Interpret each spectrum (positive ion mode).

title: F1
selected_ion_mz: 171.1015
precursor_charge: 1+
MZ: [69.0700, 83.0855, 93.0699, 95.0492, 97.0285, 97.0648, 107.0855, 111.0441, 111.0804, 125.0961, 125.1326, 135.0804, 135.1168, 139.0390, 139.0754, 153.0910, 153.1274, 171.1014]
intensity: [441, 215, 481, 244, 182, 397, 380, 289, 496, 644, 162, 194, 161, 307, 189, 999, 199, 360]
ann: ["C5H9+", "C6H11+ (C3H4O3 lost)", "C7H9+ (C2H6O3 lost)", "C6H7O+ (C3H8O2 lost)", "C5H5O2+ (C4H10O lost)", "C6H9O+ (C3H6O2 lost)", "C8H11+ (CH2O2 + H2O lost)", "C6H7O2+ (C3H8O lost)", "C7H11O+ (C2H4O2 lost)", "C8H13O+ (CH2O2 lost)", null, "C9H11O+ (2 H2O lost)", null, null, "C8H11O2+ (CH4O lost)", "C9H13O2+ (H2O lost)", null, "C9H15O3+ precursor"]
Interpretation: C9H15O3+; most likely C9H14O3 as [M+H]+. No structure assigned. RT 9.3 min.

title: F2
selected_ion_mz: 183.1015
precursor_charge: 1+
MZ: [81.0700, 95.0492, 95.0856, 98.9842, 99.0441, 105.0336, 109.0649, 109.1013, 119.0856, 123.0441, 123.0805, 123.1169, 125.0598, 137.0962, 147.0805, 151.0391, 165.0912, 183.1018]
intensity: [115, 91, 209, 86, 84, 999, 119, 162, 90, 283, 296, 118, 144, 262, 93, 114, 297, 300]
ann: ["C6H9+", "C6H7O+ (C4H8O2 lost)", "C7H11+ (C3H4O3 lost)", null, "C5H7O2+ (C5H8O lost)", "C7H5O+ (C3H10O2 lost)", "C7H9O+ (C3H6O2 lost)", "C8H13+ (C2H2O3 lost)", "C9H11+ (CH2O2 + H2O lost)", "C7H7O2+ (C3H8O lost)", "C8H11O+ (C2H4O2 lost)", null, "C7H9O2+ (C3H6O lost)", "C9H13O+ (CH2O2 lost)", "C10H11O+ (2 H2O lost)", null, "C10H13O2+ (H2O lost)", "C10H15O3+ precursor"]
Interpretation: C10H15O3+; most likely C10H14O3 as [M+H]+. No structure assigned. RT 9.1 min.

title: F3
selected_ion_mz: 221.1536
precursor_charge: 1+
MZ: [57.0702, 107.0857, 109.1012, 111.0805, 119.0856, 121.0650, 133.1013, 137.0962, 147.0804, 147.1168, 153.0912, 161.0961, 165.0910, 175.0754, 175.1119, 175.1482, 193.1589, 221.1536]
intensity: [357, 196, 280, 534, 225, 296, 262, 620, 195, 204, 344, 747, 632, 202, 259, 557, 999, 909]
ann: ["C4H9+", "C8H11+", "C8H13+", "C7H11O+", "C9H11+", "C8H9O+", "C10H13+ (C4H8O2 lost)", "C9H13O+ (C5H8O lost)", "C10H11O+ (C4H10O lost)", "C11H15+ (C3H6O2 lost)", "C9H13O2+ (C5H8 lost)", "C11H13O+ (C3H8O lost)", "C10H13O2+ (C4H8 lost)", null, "C12H15O+ (C2H6O lost)", "C13H19+ (CH2O2 lost)", "C13H21O+ (CO lost)", "C14H21O2+ precursor"]
Interpretation: Composition C14H21O2+; not identified further. RT 9.2 min.

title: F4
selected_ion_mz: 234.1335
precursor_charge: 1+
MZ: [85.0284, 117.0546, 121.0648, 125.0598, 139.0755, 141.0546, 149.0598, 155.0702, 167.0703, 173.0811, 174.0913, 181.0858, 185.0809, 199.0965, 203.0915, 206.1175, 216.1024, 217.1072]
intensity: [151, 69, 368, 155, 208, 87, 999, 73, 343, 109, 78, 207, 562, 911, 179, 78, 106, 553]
ann: ["C4H5O2+", "C5H9O3+", "C8H9O+", "C7H9O2+", "C8H11O2+ (C2H9NO3 lost)", "C7H9O3+ (C3H11NO2 lost)", "C9H9O2+ (CH11NO3 lost)", "C8H11O3+ (C2H9NO2 lost)", "C9H11O3+ (CH9NO2 lost)", "C8H13O4+ (C2H7NO lost)", null, "C10H13O3+ (2 H2O + NH3 lost)", "C9H13O4+ (CH7NO lost)", "C10H15O4+ (H2O + NH3 lost)", "C9H15O5+ (CH5N lost)", null, null, "C10H17O5+ (NH3 lost)"]
Interpretation: Composition C10H20NO5+; not identified further. RT 9.3 min.

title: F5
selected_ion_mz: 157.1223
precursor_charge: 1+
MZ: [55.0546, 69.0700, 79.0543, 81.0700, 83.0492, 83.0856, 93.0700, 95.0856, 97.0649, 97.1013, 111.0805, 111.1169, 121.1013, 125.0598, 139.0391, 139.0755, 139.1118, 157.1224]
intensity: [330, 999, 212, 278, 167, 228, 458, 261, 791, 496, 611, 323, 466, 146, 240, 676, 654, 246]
ann: ["C4H7+", "C5H9+ (C4H8O2 lost)", "C6H7+ (C3H10O2 lost)", "C6H9+ (C3H8O2 lost)", "C5H7O+ (C4H10O lost)", "C6H11+ (C3H6O2 lost)", "C7H9+ (C2H8O2 lost)", "C7H11+ (C2H6O2 lost)", "C6H9O+ (C3H8O lost)", "C7H13+ (C2H4O2 lost)", "C7H11O+ (C2H6O lost)", "C8H15+ (CH2O2 lost)", "C9H13+ (2 H2O lost)", null, null, null, "C9H15O+ (H2O lost)", "C9H17O2+ precursor"]
Interpretation: C9H17O2+; most likely C9H16O2 as [M+H]+. No structure assigned. RT 9.0 min.

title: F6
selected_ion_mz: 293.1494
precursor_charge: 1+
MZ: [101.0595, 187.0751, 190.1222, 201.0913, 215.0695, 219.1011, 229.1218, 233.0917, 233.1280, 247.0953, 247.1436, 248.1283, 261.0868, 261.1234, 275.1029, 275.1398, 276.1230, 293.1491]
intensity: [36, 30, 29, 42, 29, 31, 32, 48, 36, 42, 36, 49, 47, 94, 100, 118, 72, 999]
ann: ["C5H9O2+", "C12H11O2+", "C12H16NO+", "C13H13O2+ (C2H8N2O2 lost)", "C13H11O3+ (C2H10N2O lost)", "C13H15O3+ (C2H6N2O lost)", null, "C12H13N2O3+ (C3H8O lost)", "C13H17N2O2+ (C2H4O2 lost)", null, "C14H19N2O2+ (CH2O2 lost)", "C14H18NO3+ (CH3NO lost)", null, "C14H17N2O3+ (CH4O lost)", null, "C15H19N2O3+ (H2O lost)", "C15H18NO4+ (NH3 lost)", "C15H21N2O4+ precursor"]
Interpretation: Composition C15H21N2O4+; not identified further. RT 9.0 min.

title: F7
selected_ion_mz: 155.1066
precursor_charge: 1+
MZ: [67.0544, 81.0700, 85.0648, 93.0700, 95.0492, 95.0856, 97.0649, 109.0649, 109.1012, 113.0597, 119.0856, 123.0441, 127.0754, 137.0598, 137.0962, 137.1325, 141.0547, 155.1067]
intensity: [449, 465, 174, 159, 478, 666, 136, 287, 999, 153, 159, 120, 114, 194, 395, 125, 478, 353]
ann: ["C5H7+ (C4H8O2 lost)", "C6H9+ (C3H6O2 lost)", "C5H9O+ (C4H6O lost)", "C7H9+ (C2H6O2 lost)", "C6H7O+ (C3H8O lost)", "C7H11+ (C2H4O2 lost)", "C6H9O+ (C3H6O lost)", "C7H9O+ (C2H6O lost)", "C8H13+ (CH2O2 lost)", "C6H9O2+ (C3H6 lost)", "C9H11+ (2 H2O lost)", null, "C7H11O2+ (C2H4 lost)", null, "C9H13O+ (H2O lost)", null, null, "C9H15O2+ precursor"]
Interpretation: C9H15O2+; most likely C9H14O2 as [M+H]+. No structure assigned. RT 9.0 min.

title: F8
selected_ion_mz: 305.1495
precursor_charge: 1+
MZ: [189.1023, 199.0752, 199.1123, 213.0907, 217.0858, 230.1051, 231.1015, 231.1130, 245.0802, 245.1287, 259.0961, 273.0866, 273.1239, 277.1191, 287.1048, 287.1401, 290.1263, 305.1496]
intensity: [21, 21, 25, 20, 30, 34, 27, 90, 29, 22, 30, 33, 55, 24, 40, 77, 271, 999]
ann: ["C11H13N2O+", "C13H11O2+", "C14H15O+", "C14H13O2+ (C2H8N2O2 lost)", "C13H13O3+ (C3H8N2O lost)", "C13H14N2O2+•", "C14H15O3+ (C2H6N2O lost)", "C13H15N2O2+ (C3H6O2 lost)", "C14H13O4+ (C2H8N2 lost)", "C14H17N2O2+ (C2H4O2 lost)", "C15H15O4+ (CH6N2 lost)", null, "C15H17N2O3+ (CH4O lost)", "C14H17N2O4+ (C2H4 lost)", null, "C16H19N2O3+ (H2O lost)", "C15H18N2O4+•", "C16H21N2O4+ precursor"]
Interpretation: Ion formula probably C16H21N2O4+. RT 9.2 min.

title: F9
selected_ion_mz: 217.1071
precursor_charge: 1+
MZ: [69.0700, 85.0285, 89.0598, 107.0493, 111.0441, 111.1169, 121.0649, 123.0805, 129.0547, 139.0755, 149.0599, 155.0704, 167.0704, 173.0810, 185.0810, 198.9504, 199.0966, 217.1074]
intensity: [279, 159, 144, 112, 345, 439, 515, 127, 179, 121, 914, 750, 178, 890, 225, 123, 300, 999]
ann: ["C5H9+", "C4H5O2+", "C4H9O2+", "C7H7O+", "C6H7O2+", "C8H15+", "C8H9O+ (C2H8O4 lost)", "C8H11O+ (C2H6O4 lost)", "C6H9O3+ (C4H8O2 lost)", "C8H11O2+ (C2H6O3 lost)", "C9H9O2+ (CH8O3 lost)", "C8H11O3+ (C2H6O2 lost)", "C9H11O3+ (CH6O2 lost)", "C8H13O4+ (C2H4O lost)", "C9H13O4+ (CH4O lost)", null, "C10H15O4+ (H2O lost)", "C10H17O5+ precursor"]
Interpretation: Composition C10H17O5+; not identified further. RT 9.1 min.

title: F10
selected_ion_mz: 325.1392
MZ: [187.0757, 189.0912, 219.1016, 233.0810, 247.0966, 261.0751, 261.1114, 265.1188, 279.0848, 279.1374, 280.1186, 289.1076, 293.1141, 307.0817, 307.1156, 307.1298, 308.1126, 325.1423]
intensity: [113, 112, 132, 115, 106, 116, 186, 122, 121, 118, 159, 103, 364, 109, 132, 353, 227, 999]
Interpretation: No annotation. RT 9.1 min.

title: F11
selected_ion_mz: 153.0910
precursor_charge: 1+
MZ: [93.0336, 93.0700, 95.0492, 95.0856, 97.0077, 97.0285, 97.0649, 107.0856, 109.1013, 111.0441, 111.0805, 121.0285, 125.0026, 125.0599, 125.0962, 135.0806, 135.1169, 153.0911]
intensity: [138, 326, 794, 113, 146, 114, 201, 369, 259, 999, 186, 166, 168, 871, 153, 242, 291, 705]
ann: ["C6H5O+ (C3H8O lost)", "C7H9+ (C2H4O2 lost)", "C6H7O+ (C3H6O lost)", "C7H11+ (C2H2O2 lost)", null, "C5H5O2+ (C4H8 lost)", "C6H9O+ (C3H4O lost)", "C8H11+ (CH2O2 lost)", "C8H13+ (CO2 lost)", "C6H7O2+ (C3H6 lost)", "C7H11O+ (C2H2O lost)", null, null, "C7H9O2+ (C2H4 lost)", "C8H13O+ (CO lost)", "C9H11O+ (H2O lost)", null, "C9H13O2+ precursor"]
Interpretation: Composition C9H13O2+; not identified further. RT 9.0 min.

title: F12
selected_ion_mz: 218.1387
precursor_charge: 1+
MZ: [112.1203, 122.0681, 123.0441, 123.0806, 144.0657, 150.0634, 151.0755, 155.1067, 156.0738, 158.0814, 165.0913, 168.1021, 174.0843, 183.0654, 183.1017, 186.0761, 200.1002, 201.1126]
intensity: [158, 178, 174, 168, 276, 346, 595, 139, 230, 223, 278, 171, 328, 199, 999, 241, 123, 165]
ann: [null, null, "C7H7O2+ (C3H13NO2 lost)", "C8H11O+ (C2H9NO3 lost)", "C6H10NO3+ (C4H10O lost)", null, "C9H11O2+ (CH9NO2 lost)", "C9H15O2+ (CH5NO2 lost)", null, "C7H12NO3+ (C3H8O lost)", "C10H13O2+ (2 H2O + NH3 lost)", "C9H14NO2+ (CH6O2 lost)", null, null, "C10H15O3+ (H2O + NH3 lost)", null, null, "C10H17O4+ (NH3 lost)"]
Interpretation: Composition C10H20NO4+; not identified further. RT 9.0 min.

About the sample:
Listed for the study as a whole: Synechococcus, environmental samples
Mass spectrometer: Q Exactive HF
Preparation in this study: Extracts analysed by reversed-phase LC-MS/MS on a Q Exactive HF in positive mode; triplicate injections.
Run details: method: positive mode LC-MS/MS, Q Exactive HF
Data set: DOM Interlab-LCMS 2021 - Lab24
Accession: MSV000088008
